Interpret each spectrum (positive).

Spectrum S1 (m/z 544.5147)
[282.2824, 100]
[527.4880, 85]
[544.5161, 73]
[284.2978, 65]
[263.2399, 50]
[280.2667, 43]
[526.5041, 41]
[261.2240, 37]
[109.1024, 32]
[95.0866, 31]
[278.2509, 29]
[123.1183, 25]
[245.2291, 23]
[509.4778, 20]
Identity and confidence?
Level 4: C36H66NO2+. Eluted at 4040 s.
Annotated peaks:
- 544.5161: precursor
- 527.4880: C36H63O2+ (NH3 lost)
- 526.5041: C36H64NO+ (H2O lost)
- 509.4778: C36H61O+ (H2O + NH3 lost)
- 284.2978: C18H38NO+
- 282.2824: C18H36NO+
- 280.2667: C18H34NO+
- 278.2509: C18H32NO+
- 263.2399: C18H31O+
- 261.2240: C18H29O+
- 245.2291: C18H29+
- 123.1183: C9H15+
- 109.1024: C8H13+
- 95.0866: C7H11+

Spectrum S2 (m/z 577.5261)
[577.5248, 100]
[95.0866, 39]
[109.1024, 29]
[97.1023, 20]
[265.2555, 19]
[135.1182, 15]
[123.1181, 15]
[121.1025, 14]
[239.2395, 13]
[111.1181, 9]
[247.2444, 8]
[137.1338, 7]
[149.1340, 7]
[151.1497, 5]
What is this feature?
Ion formula C37H69O4+; adduct and structure open. Class: Glycerolipids. Eluted at 4056 s.
Annotated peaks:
- 577.5248: precursor
- 265.2555: C18H33O+
- 247.2444: C18H31+
- 239.2395: C16H31O+
- 151.1497: C11H19+
- 149.1340: C11H17+
- 137.1338: C10H17+
- 135.1182: C10H15+
- 123.1181: C9H15+
- 121.1025: C9H13+
- 111.1181: C8H15+
- 109.1024: C8H13+
- 97.1023: C7H13+
- 95.0866: C7H11+

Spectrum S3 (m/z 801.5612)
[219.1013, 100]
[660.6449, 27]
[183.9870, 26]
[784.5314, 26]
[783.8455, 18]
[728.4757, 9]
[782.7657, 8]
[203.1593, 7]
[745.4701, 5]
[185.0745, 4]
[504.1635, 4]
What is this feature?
No annotation. Eluted at 4095 s.

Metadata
Source: Mus musculus
Instrument: LTQ Orbitrap Velos
Preparation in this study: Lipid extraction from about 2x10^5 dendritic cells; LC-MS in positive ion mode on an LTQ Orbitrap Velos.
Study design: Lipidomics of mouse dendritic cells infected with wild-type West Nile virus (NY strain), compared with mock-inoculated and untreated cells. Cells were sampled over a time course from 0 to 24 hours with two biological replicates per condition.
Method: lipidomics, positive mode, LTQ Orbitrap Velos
Time: 4 h
Treatment: mock inoculum
Material: dendritic cells
Title: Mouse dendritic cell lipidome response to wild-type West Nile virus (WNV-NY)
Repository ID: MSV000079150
